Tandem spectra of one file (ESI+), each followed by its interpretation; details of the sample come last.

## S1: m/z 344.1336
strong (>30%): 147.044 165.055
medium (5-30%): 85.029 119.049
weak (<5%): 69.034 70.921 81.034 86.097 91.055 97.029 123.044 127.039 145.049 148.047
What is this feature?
Ion C15H22NO8+, likely [M+NH4]+ of C15H18O8; structure open. Class: Organooxygen compounds. Collision energy 27.5.
Possible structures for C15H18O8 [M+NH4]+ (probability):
O=C(O)C=Cc1ccc(OC2OC(CO)C(O)C(O)C2O)cc1 (0.30)
Coumaroyl Hexoside, O=C(C=Cc1ccc(O)cc1)OC1OC(CO)C(O)C(O)C1O (0.08)
O=C(O)C=Cc1ccccc1OC1OC(CO)C(O)C(O)C1O (0.05)
not listed (0.57)

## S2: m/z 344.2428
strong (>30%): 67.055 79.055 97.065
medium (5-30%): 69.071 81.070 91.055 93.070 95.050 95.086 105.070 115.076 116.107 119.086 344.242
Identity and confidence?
Assigned ions: 97.065 C6H9O+, 95.050 C6H7O+, 93.070 C7H9+, 79.055 C6H7+, 69.071 C5H9+, 67.055 C5H7+. Ion C18H34NO5+, likely [M+NH4]+ of C18H30O5; structure open. Collision energy 27.5.

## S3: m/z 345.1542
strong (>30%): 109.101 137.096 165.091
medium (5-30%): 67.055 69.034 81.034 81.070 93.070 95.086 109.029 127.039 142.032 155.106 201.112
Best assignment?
Peaks explained: 165.091 C10H13O2+, 137.096 C9H13O+. Ion formula C16H25O8+; adduct and structure open. Collision energy 27.5.

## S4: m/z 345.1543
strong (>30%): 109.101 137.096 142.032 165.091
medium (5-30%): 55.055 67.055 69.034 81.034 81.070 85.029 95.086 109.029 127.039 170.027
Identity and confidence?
Ion formula C16H25O8+; adduct and structure open. Collision energy 27.5.

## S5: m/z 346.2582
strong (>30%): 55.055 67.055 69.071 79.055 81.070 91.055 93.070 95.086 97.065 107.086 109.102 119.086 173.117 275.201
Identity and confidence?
Assigned ions: 275.201 C18H27O2+, 173.117 C9H17O3+, 109.102 C8H13+, 93.070 C7H9+, 81.070 C6H9+, 67.055 C5H7+. Ion C18H36NO5+, likely [M+NH4]+ of C18H32O5; structure open. Class: Fatty Acyls. Collision energy 27.5.

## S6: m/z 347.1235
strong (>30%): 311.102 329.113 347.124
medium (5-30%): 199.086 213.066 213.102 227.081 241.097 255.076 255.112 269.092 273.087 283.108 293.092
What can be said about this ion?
Ion C17H19N2O6+, likely [M+H]+ of C17H18N2O6; structure open. Collision energy 27.5.
Possible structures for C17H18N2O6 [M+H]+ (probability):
O=Cc1cc(CCC(=O)O)c(Cc2[nH]c(C=O)cc2CCC(=O)O)[nH]1 (0.20)
not listed (0.80)

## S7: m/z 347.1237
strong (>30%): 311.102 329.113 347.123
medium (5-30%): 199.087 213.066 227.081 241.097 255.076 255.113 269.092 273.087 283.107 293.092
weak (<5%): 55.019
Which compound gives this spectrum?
Ion C17H19N2O6+, likely [M+H]+ of C17H18N2O6; structure open. Collision energy 27.5.
Possible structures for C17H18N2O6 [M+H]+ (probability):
O=Cc1cc(CCC(=O)O)c(Cc2[nH]c(C=O)cc2CCC(=O)O)[nH]1 (0.20)
not listed (0.80)

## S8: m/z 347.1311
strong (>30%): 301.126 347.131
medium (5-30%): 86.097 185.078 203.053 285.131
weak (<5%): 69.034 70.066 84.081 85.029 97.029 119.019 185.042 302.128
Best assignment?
Main product ions: 301.126 C12H22NaO7+, 185.078 C7H14NaO4+. Ion C13H24NaO9+, likely [M+Na]+ of C13H24O9; structure open. Collision energy 27.5.

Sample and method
Study organism: Oenanthe javanica
Instrument: Q Exactive
Dataset: Reference metabolome of Oenanthe javanica, several tissues, redundant spectra removed
